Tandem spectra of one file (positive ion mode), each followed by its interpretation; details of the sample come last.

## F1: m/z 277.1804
137.0595 (1.00) "C8H9O2+ (loss of C9H16O)"
109.0650 (0.15) "C7H9O+ (loss of C10H16O2)"
138.0623 (0.13)
81.0700 (0.13) "C6H9+ (loss of C11H16O3)"
119.0846 (0.05)
125.0595 (0.04) "C7H9O2+ (loss of C10H16O)"
151.0765 (0.04) "C9H11O2+ (loss of C8H14O)"
Best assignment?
The ion is C17H25O3+. It comes off at 6.0 min.

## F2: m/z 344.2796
121.1018 (1.00) "C9H13+"
95.0861 (0.61) "C7H11+"
137.0597 (0.41) "C8H9O2+"
109.1009 (0.34) "C8H13+"
342.3750 (0.33)
97.1009 (0.31) "C7H13+"
129.0713 (0.31)
195.1145 (0.29)
135.1180 (0.27) "C10H15+"
138.0658 (0.27)
161.0969 (0.24) "C11H13O+ (loss of C8H25NO3)"
83.0827 (0.24)
264.2643 (0.23)
110.1056 (0.22)
Which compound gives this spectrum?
The ion is C19H38NO4+. It comes off at 6.9 min.

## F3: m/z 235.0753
235.0744 (1.00) "precursor"
207.0803 (0.37) "C15H11O+ (loss of CO)"
218.0729 (0.26) "C16H10O+•"
206.0724 (0.10) "C15H10O+•"
205.0668 (0.07)
178.0781 (0.07) "C14H10+•"
189.0706 (0.07) "C15H9+ (loss of CH2O2)"
179.0844 (0.05)
208.0838 (0.05)
219.0766 (0.03)
217.0660 (0.03) "C16H9O+ (loss of H2O)"
What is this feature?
The ion is C16H11O2+. It comes off at 6.0 min.

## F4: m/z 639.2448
639.2436 (1.00) "precursor"
552.2371 (0.71)
579.2238 (0.46) "C33H31N4O6+ (loss of C2H4O2)"
517.2231 (0.32)
621.2333 (0.31) "C35H33N4O7+ (loss of H2O)"
535.2343 (0.31)
553.2408 (0.27)
580.2279 (0.26)
465.1948 (0.16)
536.2403 (0.15)
622.2375 (0.15)
480.2149 (0.15)
561.2148 (0.14) "C33H29N4O5+ (loss of C2H6O3)"
518.2301 (0.13) "C29H32N3O6+ (loss of C6H3NO2)"
What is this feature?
Likely formula C35H34N4O8 ([M+H]+, ion C35H35N4O8+). Likely class: Tetrapyrroles and derivatives. It comes off at 7.3 min.

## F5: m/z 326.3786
326.3783 (1.00) "precursor"
186.2217 (0.27) "C12H28N+ (loss of C10H20)"
187.2247 (0.03)
184.2059 (0.02) "C12H26N+ (loss of C10H22)"
Best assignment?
Didecyl-dimethylammonium, CCCCCCCCCC[N+](C)(C)CCCCCCCCCC or a close isomer (C22H48N, [M]+). It comes off at 7.4 min.
Structure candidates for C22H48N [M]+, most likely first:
- Didecyl-dimethylammonium, CCCCCCCCCC[N+](C)(C)CCCCCCCCCC: 0.96
- none of these: 0.04

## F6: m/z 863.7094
443.3498 (1.00) "C27H48NaO3+"
444.3535 (0.32)
441.3342 (0.11) "C27H46NaO3+"
445.3528 (0.06)
Annotation?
The ion is C54H96NaO6+. It comes off at 7.2 min.

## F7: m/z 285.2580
135.1167 (1.00) "C10H15+ (loss of C11H18)"
133.1020 (0.64) "C10H13+ (loss of C11H20)"
147.1167 (0.59) "C11H15+ (loss of C10H18)"
161.1339 (0.58)
109.1013 (0.58) "C8H13+ (loss of C13H20)"
95.0849 (0.45) "C7H11+ (loss of C14H22)"
149.1325 (0.45) "C11H17+ (loss of C10H16)"
93.0698 (0.44) "C7H9+ (loss of C14H24)"
285.2551 (0.41) "precursor"
123.1173 (0.40) "C9H15+ (loss of C12H18)"
119.0853 (0.36) "C9H11+ (loss of C12H22)"
107.0861 (0.34) "C8H11+ (loss of C13H22)"
203.1790 (0.33) "C15H23+ (loss of C6H10)"
175.1479 (0.33) "C13H19+ (loss of C8H14)"
What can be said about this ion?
The ion is C21H33+. It comes off at 6.2 min.
Structure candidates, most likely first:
- pregnanediol, CC(O)C1CCC2C3CCC4CC(O)CCC4(C)C3CCC12C as [M+H-2H2O]+: 0.45
- 5alpha-pregnene-3beta-ol, C=CC1CCC2C3CCC4CC(O)CCC4(C)C3CCC12C as [M+H-H2O]+: 0.04
- none of these: 0.51

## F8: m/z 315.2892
135.1167 (1.00) "C10H15+ (loss of C9H24O3)"
121.1011 (0.84) "C9H13+ (loss of C10H26O3)"
149.1325 (0.65) "C11H17+ (loss of C8H22O3)"
107.0856 (0.61) "C8H11+"
247.2421 (0.53) "C18H31+ (loss of CH8O3)"
95.0854 (0.52) "C7H11+"
93.0700 (0.50) "C7H9+"
97.1017 (0.45) "C7H13+"
97.0650 (0.37) "C6H9O+"
83.0856 (0.36) "C6H11+"
163.1475 (0.36) "C12H19+ (loss of C7H20O3)"
109.1005 (0.33) "C8H13+"
81.0706 (0.30) "C6H9+"
69.0702 (0.27) "C5H9+"
Which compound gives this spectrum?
Likely formula C19H38O3 ([M+H]+, ion C19H39O3+). It comes off at 8.0 min.

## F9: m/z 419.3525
383.3325 (1.00) "C27H43O+ (loss of 2 H2O)"
241.1954 (0.35)
384.3332 (0.30)
145.1011 (0.22) "C11H13+"
95.0850 (0.22) "C7H11+"
213.1642 (0.21) "C16H21+"
255.2115 (0.20)
227.1776 (0.19)
135.1184 (0.17)
161.1335 (0.16) "C12H17+"
365.3219 (0.15) "C27H41+ (loss of 3 H2O)"
107.0855 (0.15) "C8H11+"
121.1026 (0.15)
119.0845 (0.14)
Annotation?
The ion is C27H47O3+. It comes off at 5.5 min.

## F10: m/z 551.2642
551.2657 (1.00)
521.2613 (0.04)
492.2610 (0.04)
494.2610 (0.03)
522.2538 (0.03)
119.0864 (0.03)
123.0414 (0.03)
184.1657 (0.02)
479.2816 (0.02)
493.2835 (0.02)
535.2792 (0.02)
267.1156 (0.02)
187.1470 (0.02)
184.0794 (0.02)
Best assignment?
No confident match or formula. It comes off at 6.8 min.

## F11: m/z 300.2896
282.2799 (1.00) "C18H36NO+ (loss of H2O)"
283.2641 (0.68) "C18H35O2+ (loss of NH3)"
95.0853 (0.22)
284.2668 (0.16)
109.1008 (0.14)
85.1016 (0.12) "C6H13+"
62.0613 (0.08)
81.0703 (0.07)
83.0863 (0.06)
123.1164 (0.06)
71.0855 (0.05) "C5H11+"
Which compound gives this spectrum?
C18H37NO2, [M+H]+: Palmitoylethanolamide or an isomer (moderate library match). CCCCCCCCCCCCCCCC(=O)NCCO Shorthand NAE 16:0. The spectrum does not place double bonds or branches. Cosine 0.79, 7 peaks. It comes off at 7.4 min.

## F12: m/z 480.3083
339.2885 (1.00) "C21H39O3+ (loss of C2H8NO4P)"
308.2952 (0.23) "C20H38NO+ (loss of C3H9O6P)"
340.2910 (0.23)
155.0109 (0.10) "C3H8O5P+"
109.1020 (0.08) "C8H13+"
313.2762 (0.07)
311.2583 (0.06) "C19H35O3+ (loss of C4H12NO4P)"
265.2531 (0.05) "C18H33O+"
341.2967 (0.05)
181.0844 (0.04)
69.0700 (0.04) "C5H9+"
What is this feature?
[M+H]+ of LPE 18:1, C23H46NO7P (rule-based lipid annotation). The chain is known only by its carbons and double bonds. It comes off at 6.6 min.

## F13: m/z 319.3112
319.3115 (1.00) "precursor"
109.0760 (0.07) "C6H9N2+"
96.0672 (0.06)
110.0834 (0.03)
151.1201 (0.02)
251.2495 (0.02) "C16H31N2+ (loss of C5H8)"
123.0879 (0.02)
265.2651 (0.02) "C17H33N2+ (loss of C4H6)"
165.1377 (0.01)
235.1259 (0.01)
Identity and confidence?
The ion is C21H39N2+. It comes off at 7.0 min.

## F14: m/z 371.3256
268.2639 (1.00) "C17H34NO+ (loss of C4H9NO2)"
269.2657 (0.24)
84.0813 (0.11) "C5H10N+"
130.0878 (0.09)
147.1123 (0.08) "C6H15N2O2+"
85.1014 (0.05) "C6H13+"
Annotation?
The ion is C21H43N2O3+. It comes off at 5.8 min.

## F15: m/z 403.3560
385.3451 (1.00) "C27H45O+ (loss of H2O)"
109.1015 (0.57) "C8H13+"
215.1789 (0.53) "C16H23+ (loss of C11H24O2)"
149.1327 (0.51) "C11H17+"
135.1172 (0.50) "C10H15+"
161.1322 (0.49) "C12H17+"
147.1163 (0.45) "C11H15+"
107.0857 (0.42) "C8H11+"
133.1009 (0.41) "C10H13+"
201.1651 (0.41) "C15H21+"
275.2363 (0.37) "C19H31O+ (loss of C8H16O)"
163.1491 (0.37) "C12H19+"
159.1162 (0.36) "C12H15+"
145.1011 (0.34) "C11H13+"
What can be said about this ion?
The ion is C27H47O2+. Likely class: Steroids and steroid derivatives. It comes off at 7.2 min.
Structure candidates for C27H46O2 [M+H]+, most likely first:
- 26-hydroxycholesterol, CC(CO)CCCC(C)C1CCC2C3CC=C4CC(O)CCC4(C)C3CCC12C: 0.21
- 25-Hydroxycholesterol, CC(CCCC(C)(C)O)C1CCC2C3CC=C4CC(O)CCC4(C)C3CCC12C: 0.03
- none of these: 0.76

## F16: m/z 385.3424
130.0869 (1.00) "C6H12NO2+"
84.0810 (0.86) "C5H10N+"
129.1019 (0.50) "C6H13N2O+"
147.1128 (0.44) "C6H15N2O2+"
385.3422 (0.22) "precursor"
383.1818 (0.12)
253.1422 (0.09)
135.1177 (0.07)
383.3319 (0.07)
95.0862 (0.07) "C7H11+"
148.1178 (0.07)
237.1103 (0.07)
111.0825 (0.07)
131.0896 (0.06)
Annotation?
Level 3: C22H44N2O3 | [M+H]+ | Lys-C16:0 or isomer | CCCCCCCCCCCCCCCC(=O)NC(CCCCN)C(=O)O Could also be CCCCCCCCCCCCCCCC(=O)NCCCCC(N)C(=O)O. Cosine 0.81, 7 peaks. It comes off at 6.2 min.

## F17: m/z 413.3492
413.3478 (1.00) "precursor"
158.0927 (0.54) "C6H12N3O2+"
175.1192 (0.42) "C6H15N4O2+"
354.3013 (0.24) "C21H40NO3+ (loss of CH5N3)"
116.0715 (0.23) "C5H10NO2+"
396.3227 (0.20) "C22H42N3O3+ (loss of NH3)"
112.0870 (0.12) "C5H10N3+"
70.0655 (0.09) "C4H8N+"
115.0856 (0.07)
353.3130 (0.07)
355.2988 (0.06)
133.0653 (0.06) "C9H9O+"
130.0970 (0.06) "C5H12N3O+"
289.2191 (0.06)
Identity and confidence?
Likely formula C22H44N4O3 ([M+H]+, ion C22H45N4O3+). Likely class: Carboxylic acids and derivatives. It comes off at 6.3 min.
Structure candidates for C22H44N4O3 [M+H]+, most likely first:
- C16:0 N-Acyl Arginine, CCCCCCCCCCCCCCCC(=O)NC(CCCN=C(N)N)C(=O)O: 0.16
- none of these: 0.84

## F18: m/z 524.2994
184.0734 (1.00) "C5H15NO4P+"
339.2896 (0.76) "C21H39O3+ (loss of C3H8NO6P)"
340.2912 (0.19)
185.0748 (0.14)
352.2812 (0.12)
155.0094 (0.09)
98.0974 (0.08) "C6H12N+"
135.1181 (0.07)
116.0699 (0.06) "C5H10NO2+"
457.2837 (0.06)
173.0198 (0.05)
353.2883 (0.05)
86.0966 (0.05) "C5H12N+"
121.1028 (0.05)
What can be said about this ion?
[M+H]+ of LPS 18:1, C24H46NO9P. It comes off at 6.5 min.

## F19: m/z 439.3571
109.1014 (1.00) "C8H13+"
203.1798 (0.89) "C15H23+"
189.1633 (0.69) "C14H21+"
191.1801 (0.47) "C14H23+"
135.1172 (0.41) "C10H15+"
163.1492 (0.30) "C12H19+"
107.0848 (0.28) "C8H11+"
147.1171 (0.27) "C11H15+"
123.0419 (0.27)
133.1008 (0.27) "C10H13+"
95.0858 (0.26) "C7H11+"
149.1312 (0.26)
119.0852 (0.25) "C9H11+"
205.1958 (0.24) "C15H25+"
Which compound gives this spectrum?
The ion is C30H47O2+. It comes off at 7.7 min.

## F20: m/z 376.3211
121.0650 (1.00) "C8H9O+"
122.0673 (0.12)
138.0907 (0.10) "C8H12NO+"
376.3188 (0.08) "precursor"
93.0695 (0.06) "C7H9+"
Best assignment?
The ion is C24H42NO2+. It comes off at 8.0 min.

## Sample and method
Organism: Ceratotherium simum simum
Mass spectrometer: maXis
Preparation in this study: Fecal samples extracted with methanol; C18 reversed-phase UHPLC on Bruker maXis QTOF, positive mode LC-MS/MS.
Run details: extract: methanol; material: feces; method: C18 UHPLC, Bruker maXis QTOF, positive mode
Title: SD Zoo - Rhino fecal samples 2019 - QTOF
Tags: rhino, transition, fecal metabolome
